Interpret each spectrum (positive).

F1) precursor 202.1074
202.108, 1000 = precursor
191.971, 142
184.097, 418 = C9H14NO3+ (loss of H2O)
166.086, 161 = C9H12NO2+ (loss of 2 H2O)
156.102, 125 = C8H14NO2+ (loss of CH2O2)
156.066, 216 = C7H10NO3+ (loss of C2H6O)
150.969, 125
149.961, 273
145.966, 125
142.086, 227 = C7H12NO2+ (loss of C2H4O2)
125.961, 271
125.023, 134 = C6H5O3+ (loss of C3H11NO)
124.076, 351 = C7H10NO+ (loss of C2H6O3)
123.945, 117
116.034, 192 = C4H6NO3+ (loss of C5H10O)
108.958, 153
107.950, 160
97.028, 163 = C5H5O2+ (loss of C4H11NO2)
95.049, 248 = C6H7O+ (loss of C3H9NO3)
90.948, 381
72.937, 327
71.930, 210
ID: Composition C9H16NO4+; not identified further. Retention time: 367 s.
Structure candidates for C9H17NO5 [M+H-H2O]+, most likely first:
  pantothenic acid, CC(C)(CO)C(O)C(=O)NCCC(=O)O (18%)
  none of these (82%)

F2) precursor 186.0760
186.076, 673 = precursor
168.138, 104
168.065, 239 = C8H10NO3+ (loss of H2O)
158.081, 70 = C7H12NO3+ (loss of CO)
144.065, 883 = C6H10NO3+ (loss of C2H2O)
140.070, 317 = C7H10NO2+ (loss of CH2O2)
138.055, 180 = C7H8NO2+ (loss of CH4O2)
127.039, 168 = C6H7O3+ (loss of C2H5NO)
126.091, 81
126.055, 1000 = C6H8NO2+ (loss of C2H4O2)
124.039, 83 = C6H6NO2+ (loss of C2H6O2)
122.060, 78 = C7H8NO+ (loss of CH2O2 + H2O)
116.070, 184 = C5H10NO2+ (loss of C3H2O2)
114.055, 697 = C5H8NO2+ (loss of C3H4O2)
112.076, 240 = C6H10NO+ (loss of C2H2O3)
98.060, 603 = C5H8NO+ (loss of C3H4O3)
97.065, 74 = C6H9O+ (loss of C2H3NO3)
85.028, 477 = C4H5O2+ (loss of C4H7NO2)
84.044, 288 = C4H6NO+ (loss of C4H6O3)
81.034, 275 = C5H5O+ (loss of C3H7NO3)
72.081, 131 = C4H10N+ (loss of C4H2O4)
70.065, 173 = C4H8N+ (loss of C4H4O4)
ID: Composition C8H12NO4+; not identified further. Retention time: 358 s.

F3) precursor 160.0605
160.061, 408 = precursor
142.050, 33
118.065, 38
114.055, 1000 = C5H8NO2+ (loss of CH2O2)
86.060, 360 = C4H8NO+ (loss of C2H2O3)
ID: Composition C6H10NO4+; not identified further. Retention time: 358 s.

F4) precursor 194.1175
194.118, 1000 = precursor
166.086, 20
135.044, 920 = C8H7O2+ (loss of C3H9N)
107.049, 126 = C7H7O+ (loss of C4H9NO)
ID: Composition C11H16NO2+; not identified further. Retention time: 365 s.

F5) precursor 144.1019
144.102, 247 = precursor
127.039, 256
126.091, 43 = C7H12NO+ (loss of H2O)
126.055, 70
122.019, 79
121.966, 108
120.981, 191
117.070, 67
116.972, 176
102.970, 203
102.091, 304 = C5H12NO+ (loss of C2H2O)
99.044, 1000 = C5H7O2+ (loss of C2H7N)
98.096, 134 = C6H12N+ (loss of CH2O2)
98.060, 388 = C5H8NO+ (loss of C2H6O)
85.065, 660 = C5H9O+ (loss of C2H5NO)
85.028, 221 = C4H5O2+ (loss of C3H9N)
84.960, 481
84.081, 381 = C5H10N+ (loss of C2H4O2)
84.044, 121 = C4H6NO+ (loss of C3H8O)
81.034, 122 = C5H5O+ (loss of C2H9NO)
71.049, 273 = C4H7O+ (loss of C3H7NO)
70.065, 78 = C4H8N+ (loss of C3H6O2)
ID: Composition C7H14NO2+; not identified further. Retention time: 358 s.

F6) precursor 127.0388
127.039, 1000 = precursor
110.024, 18
109.028, 323 = C6H5O2+ (loss of H2O)
99.044, 91 = C5H7O2+ (loss of CO)
98.984, 10
85.065, 6
85.028, 15 = C4H5O2+ (loss of C2H2O)
84.960, 8
83.049, 9
83.013, 8 = C4H3O2+ (loss of C2H4O)
81.070, 16
81.034, 195 = C5H5O+ (loss of CH2O2)
71.049, 70 = C4H7O+ (loss of C2O2)
ID: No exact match. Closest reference: a known compound, Cc1cc(O)c(C)o1 ([M+H]+ 113.0597), shifted by +13.9793 (+O -H2). Formula C6H6O3, [M+H]+. Suggests CH2 oxidized to a carbonyl. The link is tentative. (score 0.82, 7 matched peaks) Co-elutes with F2, which gives this ion as a fragment: possibly formed in the source. Retention time: 359 s.

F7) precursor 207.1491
207.150, 238 = precursor
190.123, 1000 = C12H16NO+ (loss of NH3)
147.117, 32
136.076, 33
120.081, 172 = C8H10N+ (loss of C4H9NO)
91.054, 338 = C7H7+ (loss of C5H12N2O)
84.960, 32
72.081, 533 = C4H10N+ (loss of C8H9NO)
ID: Ion C12H19N2O+, likely [M+H]+ of C12H18N2O; structure open. Likely class: Benzene and substituted derivatives. Retention time: 360 s.
Structure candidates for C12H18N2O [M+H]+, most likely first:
  N-(4-aminobutyl)-2-phenylacetamide, NCCCCNC(=O)Cc1ccccc1 (in silico) (22%)
  none of these (78%)

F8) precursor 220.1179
220.118, 346 = precursor
202.107, 365 = C9H16NO4+ (loss of H2O)
192.065, 176
191.971, 154
184.097, 259 = C9H14NO3+ (loss of 2 H2O)
174.113, 128 = C8H16NO3+ (loss of CH2O2)
165.992, 92
163.976, 89
149.961, 152
145.966, 83
142.086, 101 = C7H12NO2+ (loss of C2H6O3)
125.961, 138
124.076, 194 = C7H10NO+ (loss of C2H8O4)
116.034, 176 = C4H6NO3+ (loss of C5H12O2)
107.950, 75
98.023, 75 = C4H4NO2+ (loss of C5H14O3)
90.948, 132
90.055, 1000 = C3H8NO2+ (loss of C6H10O3)
85.065, 84 = C5H9O+ (loss of C4H9NO4)
84.045, 129
72.937, 118
71.930, 76
ID: [M+H]+ of C9H17NO5. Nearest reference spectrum pantothenic acid, CC(C)(CO)C(O)C(=O)NCCC(=O)O; the fit is partial, so an isomer is as likely. (Organic oxygen compounds / Organooxygen compounds). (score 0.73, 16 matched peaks). Retention time: 359 s.

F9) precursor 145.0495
145.050, 169 = precursor
127.039, 231 = C6H7O3+ (loss of H2O)
122.019, 70
121.966, 50
117.070, 77
100.076, 36
99.044, 1000 = C5H7O2+ (loss of CH2O2)
85.028, 97 = C4H5O2+ (loss of C2H4O2)
83.013, 24
81.034, 101 = C5H5O+ (loss of CH2O2 + H2O)
71.049, 260 = C4H7O+ (loss of C2H2O3)
ID: Composition C6H9O4+; not identified further. Retention time: 361 s.

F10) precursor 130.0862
130.086, 287 = precursor
125.961, 101
120.024, 23
115.063, 33
112.076, 29
107.950, 52
97.008, 116
89.906, 47
88.908, 25
88.076, 22
85.065, 23
85.028, 69 = C4H5O2+ (loss of C2H7N)
84.081, 79 = C5H10N+ (loss of CH2O2)
84.044, 1000 = C4H6NO+ (loss of C2H6O)
71.930, 55
70.065, 32
ID: Composition C6H12NO2+; not identified further. Retention time: 364 s.

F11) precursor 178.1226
178.123, 1000 = precursor
172.942, 30
150.055, 83
134.096, 23
122.060, 15
119.049, 699 = C8H7O+ (loss of C3H9N)
95.049, 15
91.054, 367 = C7H7+ (loss of C4H9NO)
ID: Composition C11H16NO+; not identified further. Retention time: 364 s.
Structure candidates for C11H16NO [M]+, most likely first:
  [(E)-2-(4-hydroxyphenyl)ethenyl]-trimethylazanium, C[N+](C)(C)C=Cc1ccc(O)cc1 (12%)
  trimethyl(phenacyl)azanium, C[N+](C)(C)CC(=O)c1ccccc1 (10%)
  trimethyl-(4-methylbenzoyl)azanium, Cc1ccc(C(=O)[N+](C)(C)C)cc1 (6%)
  (2-formylphenyl)methyl-trimethylazanium, C[N+](C)(C)Cc1ccccc1C=O (5%)
  none of these (67%)

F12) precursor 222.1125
222.113, 1000 = precursor
178.123, 525 = C11H16NO+ (loss of CO2)
163.039, 160 = C9H7O3+ (loss of C3H9N)
162.055, 46 = C9H8NO2+ (loss of C3H8O)
135.044, 351 = C8H7O2+ (loss of C4H9NO)
121.065, 14
119.049, 646 = C8H7O+ (loss of C4H9NO2)
118.041, 115 = C8H6O+•
107.049, 70 = C7H7O+ (loss of C5H9NO2)
91.054, 401 = C7H7+ (loss of C5H9NO3)
ID: Composition C12H16NO3+; not identified further. Retention time: 365 s.

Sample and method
Organism or sample type: Solanum lycopersicum
MS platform: Q Exactive
Preparation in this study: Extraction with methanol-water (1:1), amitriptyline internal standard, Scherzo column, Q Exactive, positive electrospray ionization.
Sample: material: Seedling; method: Scherzo column, positive ESI, Q Exactive; time: 2 days post planting; extract: methanol-water (1:1)
Project: Tomato Endophyte Positive Mode
